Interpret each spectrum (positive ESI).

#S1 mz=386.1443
85.0288 25 C4H5O2+
99.0445 23 C5H7O2+
111.0441 25 C6H7O2+
127.0390 22 C6H7O3+
155.0337 38 C7H7O4+
217.0859 21 C13H13O3+
259.0963 34 C15H15O4+
277.1085 21 C15H17O5+
287.0919 48 C16H15O5+ loss of CH9NO4
305.1026 67 C16H17O6+ loss of CH7NO3
323.1134 33 C16H19O7+ loss of CH5NO2
333.0597 20
333.0973 68 C17H17O7+ loss of 2 H2O + NH3
333.1337 24
351.0709 29
351.1096 100 C17H19O8+ loss of H2O + NH3
368.1343 22 C17H22NO8+ loss of H2O
369.1201 70 C17H21O9+ loss of NH3
Which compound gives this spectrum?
Ion formula C17H24NO9+; adduct and structure open. RT 2.0 min.

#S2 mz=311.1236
124.0761 15 C7H10NO+
136.0757 54 C8H10NO+
138.0551 9 C7H8NO2+
153.1023 35 C8H13N2O+
204.1017 11 C12H14NO2+
220.0971 12 C12H14NO3+ loss of C2H5NO3
247.1071 10
248.0924 13 C13H14NO4+ loss of CH5NO2
249.1228 11
265.1184 21 C13H17N2O4+ loss of CH2O2
266.1012 10
275.1051 13
275.1380 12
276.0878 12 C14H14NO5+ loss of H2O + NH3
293.1135 58 C14H17N2O5+ loss of H2O
293.1511 26
294.0949 21
311.1245 100 C14H19N2O6+ precursor
What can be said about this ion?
Likely formula C14H18N2O6 ([M+H]+, ion C14H19N2O6+). RT 1.9 min.

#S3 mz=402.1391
213.0914 19 C14H13O2+
217.0861 19 C13H13O3+
247.0968 20 C14H15O4+
257.0809 22 C15H13O4+
259.0959 21
275.0918 38 C15H15O5+
285.0755 24 C16H13O5+
303.0867 42 C16H15O6+ loss of CH9NO4
303.1235 28
321.0975 86 C16H17O7+ loss of CH7NO3
331.0809 31 C17H15O7+ loss of H9NO3
331.1177 22
339.1080 45 C16H19O8+ loss of CH5NO2
349.0917 78 C17H17O8+ loss of 2 H2O + NH3
349.1295 30
367.1018 100 C17H19O9+ loss of H2O + NH3
367.1451 25
385.1114 47
Identity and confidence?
Ion formula C17H24NO10+; adduct and structure open. RT 1.9 min.

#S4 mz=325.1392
140.0708 7 C7H10NO2+
168.0657 6 C8H10NO3+
173.0962 7
218.1176 9 C13H16NO2+
237.0890 7
261.1218 7
262.1069 12 C14H16NO4+ loss of CH5NO2
263.1388 6 C14H19N2O3+ loss of CH2O3
265.1169 6
279.0963 7
279.1337 15 C14H19N2O4+ loss of CH2O2
280.1191 9 C14H18NO5+ loss of CH3NO
289.1174 20
290.1005 6
307.0921 14
307.1290 46 C15H19N2O5+ loss of H2O
308.1146 19 C15H18NO6+ loss of NH3
325.1402 100 C15H21N2O6+ precursor
Best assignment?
Ion formula C15H21N2O6+; adduct and structure open. RT 2.0 min.

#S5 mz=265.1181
83.0498 3 C5H7O+
110.0605 3 C6H8NO+
111.0444 6 C6H7O2+
126.0549 5 C6H8NO2+
128.0706 11 C6H10NO2+
170.0812 30 C8H12NO3+ loss of C5H5NO
188.0918 19 C8H14NO4+ loss of C5H3N
202.0864 3 C12H12NO2+ loss of CH5NO2
204.1023 3 C12H14NO2+ loss of CH3NO2
219.1146 5
220.1174 3
221.1292 3 C12H17N2O2+ loss of CO2
229.0975 3 C13H13N2O2+ loss of 2 H2O
230.0806 3
247.1080 38 C13H15N2O3+ loss of H2O
247.1451 6
248.0909 3
265.1193 100 C13H17N2O4+ precursor
Identity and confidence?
Ion formula C13H17N2O4+; adduct and structure open. RT 1.3 min.

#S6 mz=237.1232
120.0810 2 C8H10N+
135.0804 2 C9H11O+
147.0918 4 C9H11N2+ loss of C3H6O3
163.0756 2 C10H11O2+ loss of C2H6N2O
174.0915 2 C11H12NO+ loss of CH5NO2
175.0869 3 C10H11N2O+ loss of C2H6O2
175.1232 2 C11H15N2+ loss of CH2O3
176.1069 2 C11H14NO+ loss of CH3NO2
177.1026 3 C10H13N2O+ loss of C2H4O2
178.0864 2 C10H12NO2+ loss of C2H5NO
191.1197 5
192.1019 3 C11H14NO2+ loss of CH3NO
193.0974 3 C10H13N2O2+ loss of C2H4O
201.1028 3 C12H13N2O+ loss of 2 H2O
219.0795 7
219.1128 21 C12H15N2O2+ loss of H2O
220.0972 5 C12H14NO3+ loss of NH3
237.1241 100 C12H17N2O3+ precursor
Which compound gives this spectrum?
Ion formula C12H17N2O3+; adduct and structure open. RT 1.9 min.

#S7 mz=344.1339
173.0965 24
175.0753 25 C11H11O2+
201.0918 21 C13H13O2+
203.0710 20 C12H11O3+
217.0864 27 C13H13O3+
235.0965 21 C13H15O4+
245.0807 28 C14H13O4+ loss of CH9NO4
263.0923 53 C14H15O5+ loss of CH7NO3
281.1040 34
291.0872 58 C15H15O6+ loss of 2 H2O + NH3
291.1234 34
308.0770 30
308.1143 30 C15H18NO6+ loss of 2 H2O
309.0982 100 C15H17O7+ loss of H2O + NH3
326.0856 27
326.1240 44 C15H20NO7+ loss of H2O
327.1090 98 C15H19O8+ loss of NH3
344.1328 66 C15H22NO8+ precursor
Annotation?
Ion formula C15H22NO8+; adduct and structure open. RT 1.9 min.

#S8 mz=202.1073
75.0447 31 C3H7O2+
83.0497 52 C5H7O+
84.0449 54 C4H6NO+
97.0653 39 C6H9O+
98.0605 37 C5H8NO+
99.0445 100 C5H7O2+
100.0760 24 C5H10NO+
110.0603 36 C6H8NO+ loss of C3H8O3
111.0443 48 C6H7O2+ loss of C3H9NO2
124.0759 32 C7H10NO+ loss of C2H6O3
125.0599 69 C7H9O2+ loss of C2H7NO2
128.0707 45 C6H10NO2+ loss of C3H6O2
140.0706 24 C7H10NO2+ loss of C2H6O2
142.0863 64 C7H12NO2+ loss of C2H4O2
143.0704 21 C7H11O3+ loss of C2H5NO
152.0705 21 C8H10NO2+ loss of CH6O2
184.0968 21 C9H14NO3+ loss of H2O
202.1071 49 C9H16NO4+ precursor
Identity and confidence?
Ion formula C9H16NO4+; adduct and structure open. May be an in-source fragment. RT 1.3 min.

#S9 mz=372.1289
85.0289 26 C4H5O2+
87.0445 24 C4H7O2+
99.0444 24 C5H7O2+
127.0393 19 C6H7O3+
155.0337 23 C7H7O4+
203.0705 19 C12H11O3+
217.0862 24 C13H13O3+
245.0806 31 C14H13O4+
263.0924 24 C14H15O5+
273.0755 25 C15H13O5+ loss of CH9NO4
291.0865 50 C15H15O6+ loss of CH7NO3
309.0985 39 C15H17O7+ loss of CH5NO2
319.0815 49 C16H15O7+ loss of 2 H2O + NH3
319.1183 36
337.0935 100 C16H17O8+ loss of H2O + NH3
337.1290 31
354.1179 26 C16H20NO8+ loss of H2O
355.1018 57 C16H19O9+ loss of NH3
Best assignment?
Ion formula C16H22NO9+; adduct and structure open. RT 1.6 min.

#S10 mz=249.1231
111.0442 2 C6H7O2+
127.0390 3 C6H7O3+
144.0811 5 C10H10N+
158.0965 8 C11H12N+ loss of C2H5NO3
160.0760 2 C10H10NO+ loss of C3H7NO2
170.0964 2 C12H12N+ loss of CH5NO3
172.0990 9 C11H12N2+•
187.1229 30 C12H15N2+ loss of CH2O3
202.0860 6 C12H12NO2+ loss of CH5NO
203.1194 2 C12H15N2O+ loss of CH2O2
205.1342 2 C12H17N2O+ loss of CO2
213.1025 5 C13H13N2O+ loss of 2 H2O
231.0765 2
231.1132 22 C13H15N2O2+ loss of H2O
231.1487 5
232.0965 2 C13H14NO3+ loss of NH3
232.1336 2
249.1240 100 C13H17N2O3+ precursor
Which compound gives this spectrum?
Ion formula C13H17N2O3+; adduct and structure open. RT 1.8 min.

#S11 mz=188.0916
82.0657 6 C5H8N+
83.0497 12 C5H7O+
84.0450 18 C4H6NO+
86.0606 14 C4H8NO+
96.0448 9 C5H6NO+ loss of C3H8O3
98.0605 5 C5H8NO+ loss of C3H6O3
110.0604 9 C6H8NO+ loss of C2H6O3
111.0444 29 C6H7O2+ loss of C2H7NO2
114.0553 25 C5H8NO2+ loss of C3H6O2
126.0552 13 C6H8NO2+ loss of C2H6O2
128.0707 100 C6H10NO2+ loss of C2H4O2
146.0811 40 C6H12NO3+ loss of C2H2O
156.0655 22 C7H10NO3+ loss of CH4O
170.0812 18 C8H12NO3+ loss of H2O
188.0919 11 C8H14NO4+ precursor
What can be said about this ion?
Ion formula C8H14NO4+; adduct and structure open. May be an in-source fragment. RT 1.3 min.

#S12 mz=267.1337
105.0705 3 C8H9+
107.0857 3 C8H11+
110.0602 3 C6H8NO+
124.0756 4 C7H10NO+
133.1012 3 C10H13+
147.0806 3 C10H11O+
161.0964 3 C11H13O+
178.0863 4 C10H12NO2+ loss of C3H7NO2
193.0979 3 C10H13N2O2+ loss of C3H6O2
205.0973 3 C11H13N2O2+ loss of C2H6O2
208.0973 3 C11H14NO3+ loss of C2H5NO
221.1308 5
231.1137 4 C13H15N2O2+ loss of 2 H2O
235.1076 4 C12H15N2O3+ loss of CH4O
249.0884 10
249.1238 24 C13H17N2O3+ loss of H2O
250.1062 6
267.1348 100 C13H19N2O4+ precursor
Identity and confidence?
Ion formula C13H19N2O4+; adduct and structure open. RT 1.6 min.

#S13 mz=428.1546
111.0444 23 C6H7O2+
255.1025 21 C16H15O3+
273.1125 20 C16H17O4+
283.0964 27 C17H15O4+
301.1077 31 C17H17O5+
319.1182 21 C17H19O6+
329.1026 48 C18H17O6+ loss of CH9NO4
333.0994 20
347.0753 20
347.1128 76 C18H19O7+ loss of CH7NO3
357.0942 35
365.0869 24 C17H17O9+ loss of C2H9NO
365.1253 31 C18H21O8+ loss of CH5NO2
375.1086 79 C19H19O8+ loss of 2 H2O + NH3
393.0804 26
393.1204 100 C19H21O9+ loss of H2O + NH3
411.0903 21
411.1335 53
What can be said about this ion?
Likely formula C19H22O10 ([M+NH4]+, ion C19H26NO10+). RT 2.2 min.

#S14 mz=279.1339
124.0761 2 C7H10NO+
149.0234 6 C8H5O3+
202.1075 3 C9H16NO4+ loss of C5H3N
217.0981 2 C12H13N2O2+ loss of C2H6O2
217.1341 3 C13H17N2O+ loss of CH2O3
219.1137 3 C12H15N2O2+ loss of C2H4O2
233.0918 3 C12H13N2O3+ loss of C2H6O
233.1287 3 C13H17N2O2+ loss of CH2O2
234.1129 3 C13H16NO3+ loss of CH3NO
235.1077 2 C12H15N2O3+ loss of C2H4O
235.1447 2 C13H19N2O2+ loss of CO2
243.1136 2 C14H15N2O2+ loss of 2 H2O
247.1070 3
261.0869 6
261.1238 18 C14H17N2O3+ loss of H2O
261.1594 2
262.1078 4 C14H16NO4+ loss of NH3
279.1355 100 C14H19N2O4+ precursor
Identity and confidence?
Ion formula C14H19N2O4+; adduct and structure open. RT 1.9 min.

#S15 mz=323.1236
110.0604 4 C6H8NO+
233.1283 4 C13H17N2O2+ loss of C2H2O4
243.1410 4
259.1104 7
261.1235 9 C14H17N2O3+ loss of CH2O3
261.1497 5
263.1020 8
277.1176 12
278.1025 5 C14H16NO5+ loss of CH3NO
279.1344 5 C14H19N2O4+ loss of CO2
287.1020 8
288.0872 5 C15H14NO5+ loss of H2O + NH3
291.0965 5
305.1128 34 C15H17N2O5+ loss of H2O
305.1491 12
306.0969 7 C15H16NO6+ loss of NH3
306.1388 4
323.1238 100 C15H19N2O6+ precursor
Which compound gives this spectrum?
Ion formula C15H19N2O6+; adduct and structure open. RT 1.9 min.

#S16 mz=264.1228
84.0451 4 C4H6NO+
110.0605 3 C6H8NO+
111.0445 5 C6H7O2+
126.0551 7 C6H8NO2+
128.0710 3 C6H10NO2+
138.0548 3 C7H8NO2+
140.0707 5 C7H10NO2+
152.0707 4 C8H10NO2+
155.0703 3 C8H11O3+
168.0655 5 C8H10NO3+ loss of C6H8O
182.0814 3 C9H12NO3+ loss of C5H6O
204.1025 3 C12H14NO2+ loss of C2H4O2
214.1066 4
218.1172 7 C13H16NO2+ loss of CH2O2
220.1320 3
232.1177 4
246.1121 20 C14H16NO3+ loss of H2O
264.1238 100 C14H18NO4+ precursor
Best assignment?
Ion formula C14H18NO4+; adduct and structure open. RT 2.1 min.

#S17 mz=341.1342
153.1021 29 C8H13N2O+
154.0862 47 C8H12NO2+
173.0965 13
189.0903 14
234.1130 13 C13H16NO3+
260.0919 13 C14H14NO4+ loss of CH7NO3
277.1151 20
278.1021 22 C14H16NO5+ loss of CH5NO2
279.1335 16 C14H19N2O4+ loss of CH2O3
281.1148 14 C13H17N2O5+ loss of C2H4O2
295.1299 22 C14H19N2O5+ loss of CH2O2
296.1133 18 C14H18NO6+ loss of CH3NO
305.1119 24
306.0955 23
323.1234 64 C15H19N2O6+ loss of H2O
323.1620 20
324.1061 48
341.1344 100 C15H21N2O7+ precursor
Which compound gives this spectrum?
Ion formula C15H21N2O7+; adduct and structure open. RT 2.1 min.

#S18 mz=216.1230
83.0496 6 C5H7O+
97.0654 3 C6H9O+
98.0604 24 C5H8NO+
111.0445 5 C6H7O2+
112.0759 7 C6H10NO+
113.0599 9 C6H9O2+
124.0759 7 C7H10NO+ loss of C3H8O3
125.0598 8 C7H9O2+ loss of C3H9NO2
129.0547 5 C6H9O3+ loss of C4H9NO
140.0705 16 C7H10NO2+ loss of C3H8O2
142.0862 6 C7H12NO2+ loss of C3H6O2
148.0969 11 C6H14NO3+ loss of C4H4O
154.1225 12 C9H16NO+ loss of CH2O3
156.1018 11 C8H14NO2+ loss of C2H4O2
166.0861 6 C9H12NO2+ loss of CH6O2
184.0966 6 C9H14NO3+ loss of CH4O
198.1121 3 C10H16NO3+ loss of H2O
216.1228 100 C10H18NO4+ precursor
Annotation?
Ion formula C10H18NO4+; adduct and structure open. RT 2.2 min.

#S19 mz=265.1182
124.0760 2 C7H10NO+
176.1074 3 C11H14NO+ loss of C2H3NO3
179.0816 2 C9H11N2O2+ loss of C4H6O2
202.0866 2 C12H12NO2+ loss of CH5NO2
203.1188 3 C12H15N2O+ loss of CH2O3
204.1025 3 C12H14NO2+ loss of CH3NO2
205.0981 2 C11H13N2O2+ loss of C2H4O2
206.0815 2 C11H12NO3+ loss of C2H5NO
219.1140 8 C12H15N2O2+ loss of CH2O2
220.0968 3 C12H14NO3+ loss of CH3NO
221.1284 5 C12H17N2O2+ loss of CO2
229.0974 5 C13H13N2O2+ loss of 2 H2O
237.1250 2
247.0718 3
247.1090 22 C13H15N2O3+ loss of H2O
247.1448 10
248.0914 5 C13H14NO4+ loss of NH3
265.1203 100 C13H17N2O4+ precursor
Identity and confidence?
Ion formula C13H17N2O4+; adduct and structure open. RT 1.9 min.

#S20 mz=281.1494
123.0801 2 C8H11O+
133.1014 2 C10H13+
175.0752 2 C11H11O2+
190.0864 2 C11H12NO2+ loss of C3H9NO2
192.1027 2 C11H14NO2+ loss of C3H7NO2
219.1137 3 C12H15N2O2+ loss of C2H6O2
221.0925 2 C11H13N2O3+ loss of C3H8O
221.1295 2 C12H17N2O2+ loss of C2H4O2
235.1079 5 C12H15N2O3+ loss of C2H6O
236.0923 2 C12H14NO4+ loss of C2H7N
237.1240 2 C12H17N2O3+ loss of C2H4O
245.0911 2
245.1285 20 C14H17N2O2+ loss of 2 H2O
263.1033 12
263.1392 23 C14H19N2O3+ loss of H2O
264.0877 3
264.1246 3 C14H18NO4+ loss of NH3
281.1510 100 C14H21N2O4+ precursor
Best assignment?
Ion formula C14H21N2O4+; adduct and structure open. RT 1.7 min.
Chance of each structure for C14H20N2O4 [M+H]+: 15% NCCCC(NC(Cc1ccccc1)C(=O)O)C(=O)O | 9% 2,5-bis(propylamino)terephthalic acid, CCCNc1cc(C(=O)O)c(NCCC)cc1C(=O)O | 76% not listed

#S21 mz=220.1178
82.0657 9 C5H8N+
83.0497 18 C5H7O+
84.0450 19 C4H6NO+
86.0606 6 C4H8NO+
88.0762 11 C4H10NO+
98.0605 7 C5H8NO+
99.0445 8 C5H7O2+
110.0604 17 C6H8NO+
111.0444 53 C6H7O2+
114.0551 7 C5H8NO2+
126.0551 26 C6H8NO2+ loss of C3H10O3
128.0707 93 C6H10NO2+ loss of C3H8O3
132.1020 15 C6H14NO2+ loss of C3H4O3
152.0706 11 C8H10NO2+ loss of CH8O3
156.0656 8 C7H10NO3+ loss of C2H8O2
170.0811 100 C8H12NO3+ loss of CH6O2
188.0919 19 C8H14NO4+ loss of CH4O
202.1227 5
What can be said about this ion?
Ion formula C9H18NO5+; adduct and structure open. RT 1.4 min.

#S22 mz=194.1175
85.0290 2 C4H5O2+
91.0548 1 C7H7+
120.0809 1 C8H10N+ loss of C3H6O2
121.0888 6 C8H11N+•
134.0963 1 C9H12N+ loss of C2H4O2
135.0440 6 C8H7O2+ loss of C3H9N
138.0656 1
147.1166 2
148.0761 2 C9H10NO+ loss of C2H6O
148.1118 3 C10H14N+ loss of CH2O2
150.0912 1 C9H12NO+ loss of C2H4O
152.0704 1 C8H10NO2+ loss of C3H6
162.0912 2 C10H12NO+ loss of CH4O
166.0862 8 C9H12NO2+ loss of C2H4
170.9728 1
176.0701 4
176.1067 6 C11H14NO+ loss of H2O
194.1176 100 C11H16NO2+ precursor
Which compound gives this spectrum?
Ion formula C11H16NO2+; adduct and structure open. RT 1.8 min.

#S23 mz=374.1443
203.0709 22 C12H11O3+
229.0865 23 C14H13O3+
233.0815 26 C13H13O4+
247.0960 46
257.0810 27 C15H13O4+
265.1083 22 C14H17O5+
275.0920 53 C15H15O5+ loss of CH9NO4
293.0660 27 C14H13O7+ loss of C2H11NO2
293.1024 52 C15H17O6+ loss of CH7NO3
303.0871 38 C16H15O6+ loss of H9NO3
311.0766 34 C14H15O8+ loss of C2H9NO
311.1136 29 C15H19O7+ loss of CH5NO2
321.0608 33
321.0976 72 C16H17O7+ loss of 2 H2O + NH3
339.0712 51
339.1084 100 C16H19O8+ loss of H2O + NH3
357.0809 23
357.1179 49 C16H21O9+ loss of NH3
What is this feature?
Likely formula C16H20O9 ([M+NH4]+, ion C16H24NO9+). RT 1.8 min.

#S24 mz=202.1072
75.0447 46 C3H7O2+
83.0497 78 C5H7O+
84.0450 100 C4H6NO+
86.0606 33 C4H8NO+
97.0652 30 C6H9O+
98.0605 83 C5H8NO+
99.0445 74 C5H7O2+
110.0604 58 C6H8NO+ loss of C3H8O3
111.0444 68 C6H7O2+ loss of C3H9NO2
111.0555 30
124.0759 35 C7H10NO+ loss of C2H6O3
125.0598 66 C7H9O2+ loss of C2H7NO2
126.0550 42 C6H8NO2+ loss of C3H8O2
128.0708 66 C6H10NO2+ loss of C3H6O2
140.0706 70 C7H10NO2+ loss of C2H6O2
142.0863 91 C7H12NO2+ loss of C2H4O2
184.0967 37 C9H14NO3+ loss of H2O
202.1071 91 C9H16NO4+ precursor
Identity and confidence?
Ion formula C9H16NO4+; adduct and structure open. RT 1.7 min.

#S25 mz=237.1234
91.0547 2 C7H7+
99.0445 2 C5H7O2+
107.0858 2 C8H11+
121.0653 2 C8H9O+
127.0392 3 C6H7O3+
138.0554 2 C7H8NO2+ loss of C5H9NO
138.0656 2
175.1236 2 C11H15N2+ loss of CH2O3
177.1028 3 C10H13N2O+ loss of C2H4O2
178.0864 3 C10H12NO2+ loss of C2H5NO
191.0820 2 C10H11N2O2+ loss of C2H6O
191.1194 5
192.1022 2 C11H14NO2+ loss of CH3NO
201.1022 3 C12H13N2O+ loss of 2 H2O
219.0803 6
219.1133 13 C12H15N2O2+ loss of H2O
220.0951 4
237.1245 100 C12H17N2O3+ precursor
Identity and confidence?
Ion formula C12H17N2O3+; adduct and structure open. RT 1.4 min.

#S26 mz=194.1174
85.0290 2 C4H5O2+
134.0963 2 C9H12N+ loss of C2H4O2
135.0444 7 C8H7O2+ loss of C3H9N
141.9700 2
142.9780 2
147.1167 3
148.0755 3 C9H10NO+ loss of C2H6O
148.1117 2 C10H14N+ loss of CH2O2
151.0756 4 C9H11O2+ loss of C2H5N
162.0912 3 C10H12NO+ loss of CH4O
164.0705 7 C9H10NO2+ loss of C2H6
165.0908 3 C10H13O2+ loss of CH3N
166.0863 6 C9H12NO2+ loss of C2H4
170.9733 4
176.0702 3
176.1066 5 C11H14NO+ loss of H2O
179.0942 25 C10H13NO2+•
194.1175 100 C11H16NO2+ precursor
Annotation?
Ion formula C11H16NO2+; adduct and structure open. RT 1.4 min.

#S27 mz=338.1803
85.0289 7 C4H5O2+
87.0447 38 C4H7O2+
88.0763 7 C4H10NO+
95.0496 8 C6H7O+
98.0605 20 C5H8NO+
113.0594 8 C6H9O2+
130.0864 100 C6H12NO2+
146.0812 11 C6H12NO3+
160.0965 9 C7H14NO3+
204.1233 9 C9H18NO4+
232.0978 6
288.1442 11 C13H22NO6+ loss of CH6O2
302.1046 7
306.1547 85 C13H24NO7+ loss of CH4O
320.1170 23
320.1547 8
321.1079 20
321.1445 12
Best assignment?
Likely formula C14H27NO8 ([M+H]+, ion C14H28NO8+). RT 2.2 min.

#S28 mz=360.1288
189.0905 25 C12H13O2+
191.0704 19 C11H11O3+
215.0707 19 C13H11O3+
217.0856 24 C13H13O3+
233.0805 32 C13H13O4+
251.0901 23
261.0762 38 C14H13O5+ loss of CH9NO4
261.1119 24
279.0870 62 C14H15O6+ loss of CH7NO3
279.1229 21
289.0714 19 C15H13O6+ loss of H9NO3
289.1075 23
297.0979 55 C14H17O7+ loss of CH5NO2
307.0817 61 C15H15O7+ loss of 2 H2O + NH3
307.1178 48
325.0926 100 C15H17O8+ loss of H2O + NH3
325.1289 34
343.1021 41 C15H19O9+ loss of NH3
What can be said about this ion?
Likely formula C15H18O9 ([M+NH4]+, ion C15H22NO9+). RT 2.1 min.

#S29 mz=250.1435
84.0450 5 C4H6NO+
98.0604 6 C5H8NO+
108.0449 3 C6H6NO+
111.0445 3 C6H7O2+
126.0552 10 C6H8NO2+
140.0706 11 C7H10NO2+
141.0543 7 C7H9O3+
154.0860 3 C8H12NO2+ loss of C6H8O
158.0811 9 C7H12NO3+ loss of C7H8
176.1073 3 C11H14NO+ loss of C3H6O2
182.0813 14 C9H12NO3+ loss of C5H8
190.0850 3
200.0916 12
204.1014 3 C12H14NO2+ loss of C2H6O
218.1017 6
232.0956 8
232.1340 6 C14H18NO2+ loss of H2O
250.1444 100 C14H20NO3+ precursor
What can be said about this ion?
Ion formula C14H20NO3+; adduct and structure open. RT 1.7 min.

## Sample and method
Source given for the study: environmental samples
Acquired on: Q Exactive
Preparation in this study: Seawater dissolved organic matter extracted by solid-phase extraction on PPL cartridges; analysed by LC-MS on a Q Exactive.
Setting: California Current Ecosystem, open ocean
Material: seawater dissolved organic matter
Extract: solid-phase extraction, PPL cartridge
Project: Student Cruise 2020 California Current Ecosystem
Tags: DOM, Ocean, CCE
